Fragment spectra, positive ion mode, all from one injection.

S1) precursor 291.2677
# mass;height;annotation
109.101;0.03;C8H13+
151.111;0.04;C10H15O+
165.127;0.03;C11H17O+
179.143;0.03;C12H19O+
193.159;0.03;C13H21O+ loss of C7H14
207.175;0.03;
221.190;0.02;C15H25O+ loss of C5H10
235.206;0.03;
273.257;0.04;C20H33+ loss of H2O
291.267;1.00;C20H35O+ (precursor)
Assignment: Composition C20H35O+; not identified further. Estimated probability 1.00. Observed at 11.3 min.

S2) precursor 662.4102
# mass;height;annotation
97.101;0.14;C7H13+
107.085;0.10;C8H11+
125.096;0.52;C8H13O+
135.080;0.12;C9H11O+
153.090;0.22;C9H13O2+
157.121;0.10;C9H17O2+
171.101;0.08;C9H15O3+
203.127;0.94;C10H19O4+
411.237;0.13;C22H35O7+
443.262;1.00;C23H39O8+
Assignment: C33H60NO12+; most likely C33H56O12 as [M+NH4]+. No structure assigned. Estimated probability 0.99. Observed at 10.4 min.
Structure candidates for C33H56O12 [M+NH4]+, most likely first: COC(=O)CCCCCCCC(=O)OCC(COC(=O)CCCCCCCC(=O)OC)OC(=O)CCCCCCCC(=O)OC (in silico) 17%; other 83%

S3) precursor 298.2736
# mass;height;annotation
81.069;0.26;C6H9+
83.085;0.27;C6H11+
97.101;0.45;C7H13+
111.116;0.28;C8H15+
123.116;0.37;C9H15+
141.127;1.00;C9H17O+
245.226;0.62;C18H29+ loss of 2 H2O + NH3
253.252;0.71;C17H33O+ loss of CH3NO
263.236;0.53;C18H31O+ loss of H2O + NH3
281.247;0.31;C18H33O2+ loss of NH3
Assignment: Composition C18H36NO2+; not identified further. Estimated probability 0.98. Observed at 9.7 min.

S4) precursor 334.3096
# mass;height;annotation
81.069;0.13;C6H9+
95.085;0.20;C7H11+
109.101;0.16;C8H13+
123.116;0.15;C9H15+
135.116;0.08;C10H15+
137.132;0.12;C10H17+
289.288;0.09;C21H37+ loss of CH3NO
299.272;0.17;C22H35+ loss of H2O + NH3
317.283;1.00;C22H37O+ loss of NH3
334.309;0.89;C22H40NO+ (precursor)
Assignment: Composition C22H40NO+; not identified further. Estimated probability 1.00. Observed at 11.4 min.

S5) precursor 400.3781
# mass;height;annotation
98.096;0.20;C6H12N+
116.106;0.64;C6H14NO+
134.117;1.00;C6H16NO2+
152.118;0.02;
311.292;0.03;
325.309;0.14;C21H41O2+ loss of C3H9NO
382.367;0.69;C24H48NO2+ loss of H2O
383.999;0.03;
385.004;0.02;
400.374;0.14;C24H50NO3+ (precursor)
Assignment: C24H50NO3+; most likely C24H49NO3 as [M+H]+. No structure assigned. Likely class: Fatty Acyls. Estimated probability 0.99. Observed at 11.1 min.
Structure candidates for C24H49NO3 [M+H]+, most likely first: N,N-bis(2-hydroxypropyl)octadecanamide, CCCCCCCCCCCCCCCCCC(=O)N(CC(C)O)CC(C)O 23%; other 77%

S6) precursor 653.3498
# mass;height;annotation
203.126;0.06;C10H19O4+
211.093;0.06;C9H16NaO4+
225.109;0.44;C10H18NaO4+
227.128;0.06;
258.750;0.03;
430.060;0.04;
443.264;0.05;C23H39O8+
451.229;1.00;
465.245;0.58;
653.352;0.91;C32H54NaO12+ (precursor)
Assignment: C32H54NaO12+; most likely C32H54O12 as [M+Na]+. No structure assigned. Estimated probability 0.96. Observed at 9.8 min.

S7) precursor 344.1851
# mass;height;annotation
86.096;0.02;C5H12N+
148.112;0.12;C10H14N+
270.114;0.01;
281.101;0.01;
284.088;0.01;
312.104;0.01;
316.120;0.02;
316.157;0.01;
326.108;0.01;
344.186;1.00;C20H26NO4+ (precursor)
Assignment: Composition C20H26NO4+; not identified further. Estimated probability 0.93. Observed at 3.8 min.

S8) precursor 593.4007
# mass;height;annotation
65.933;0.05;
65.936;0.01;
66.044;0.01;
281.171;0.03;C14H26NaO4+
310.309;0.01;
313.237;0.02;C18H33O4+
335.218;0.02;C18H32NaO4+
481.275;0.10;C24H42NaO8+
482.278;0.02;
593.400;1.00;C32H58NaO8+ (precursor)
Assignment: C32H58NaO8+; most likely C32H58O8 as [M+Na]+. No structure assigned. Likely class: Fatty Acyls. Estimated probability 0.94. Observed at 11.6 min.

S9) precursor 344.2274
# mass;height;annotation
89.059;0.83;C4H9O2+
133.085;1.00;C6H13O3+
148.112;0.33;
177.111;0.29;C8H17O4+
266.102;0.16;
280.118;0.16;
298.131;0.18;
316.120;0.18;
326.160;0.20;
327.199;0.24;C14H31O8+ loss of NH3
Assignment: Composition C14H34NO8+; not identified further. Likely class: Organooxygen compounds. Estimated probability 0.98. Observed at 3.0 min.

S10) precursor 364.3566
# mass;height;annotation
81.069;0.17;C6H9+
83.085;0.19;C6H11+
95.085;0.25;C7H11+
97.100;0.17;C7H13+
109.101;0.21;C8H13+
123.116;0.17;C9H15+
135.117;0.18;C10H15+
329.319;0.58;C24H41+ loss of H2O + NH3
347.330;1.00;C24H43O+ loss of NH3
364.355;0.55;C24H46NO+ (precursor)
Assignment: Composition C24H46NO+; not identified further. Estimated probability 0.98. Observed at 12.8 min.

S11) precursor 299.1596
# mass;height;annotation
165.138;0.03;C10H17N2+
193.133;0.02;C11H17N2O+
253.085;0.01;
253.121;0.02;
253.154;0.31;C13H21N2O3+ loss of CH2O2
264.122;0.03;C14H18NO4+ loss of H2O + NH3
281.115;0.03;
281.149;0.04;C14H21N2O4+ loss of H2O
282.132;0.01;C14H20NO5+ loss of NH3
299.159;1.00;C14H23N2O5+ (precursor)
Assignment: Composition C14H23N2O5+; not identified further. Estimated probability 0.95. Observed at 2.2 min.

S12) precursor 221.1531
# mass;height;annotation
107.085;0.01;C8H11+
147.080;0.01;C10H11O+ loss of C4H10O
153.090;0.05;C9H13O2+ loss of C5H8
165.090;0.09;C10H13O2+ loss of C4H8
179.142;0.02;C12H19O+ loss of C2H2O
193.158;0.10;C13H21O+ loss of CO
203.142;0.04;C14H19O+ loss of H2O
211.053;0.01;
215.049;0.02;
221.153;1.00;C14H21O2+ (precursor)
Assignment: Composition C14H21O2+; not identified further. Estimated probability 1.00. Observed at 9.7 min.

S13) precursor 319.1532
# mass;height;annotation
241.121;0.14;C16H17O2+ loss of C2H6O3
245.116;0.15;C15H17O3+ loss of C3H6O2
255.137;0.17;C17H19O2+ loss of CH2O2 + H2O
259.093;0.15;
259.132;0.21;C16H19O3+ loss of C2H4O2
273.110;0.21;C16H17O4+ loss of C2H6O
273.148;0.26;C17H21O3+ loss of CH2O2
301.106;0.13;
301.142;0.33;C18H21O4+ loss of H2O
319.153;1.00;C18H23O5+ (precursor)
Assignment: C18H23O5+; most likely C18H22O5 as [M+H]+. No structure assigned. Estimated probability 0.77. Observed at 15.7 min.

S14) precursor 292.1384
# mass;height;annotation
104.070;0.16;C4H10NO2+
116.070;0.56;C5H10NO2+
130.086;0.46;C6H12NO2+
139.038;0.11;C7H7O3+
200.091;0.10;C9H14NO4+ loss of C3H8O3
242.102;0.27;C11H16NO5+ loss of CH6O2
246.112;0.12;
256.116;0.22;C12H18NO5+ loss of 2 H2O
260.111;0.18;C11H18NO6+ loss of CH4O
274.128;1.00;C12H20NO6+ loss of H2O
Assignment: Ion formula probably C12H22NO7+. Estimated probability 0.85. Observed at 0.9 min.

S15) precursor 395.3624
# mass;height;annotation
197.201;0.10;C12H25N2+
377.352;0.41;C24H45N2O+ loss of H2O
395.362;1.00;C24H47N2O2+ (precursor)
Assignment: Ion formula probably C24H47N2O2+. Estimated probability 0.78. Observed at 9.1 min.
Structure candidates for C24H46N2O2 [M+H]+, most likely first: 1,14-diazacyclohexacosane-2,15-dione, O=C1CCCCCCCCCCCNC(=O)CCCCCCCCCCCN1 35%; other 65%

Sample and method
Source given for the study: environmental samples
MS platform: Q Exactive
Study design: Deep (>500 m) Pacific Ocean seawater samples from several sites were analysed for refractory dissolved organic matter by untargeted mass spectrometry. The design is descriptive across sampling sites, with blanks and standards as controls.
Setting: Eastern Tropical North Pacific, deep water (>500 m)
Material: deep seawater dissolved organic matter
Project: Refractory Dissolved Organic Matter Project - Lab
Tags: dissolved organic matter
MassIVE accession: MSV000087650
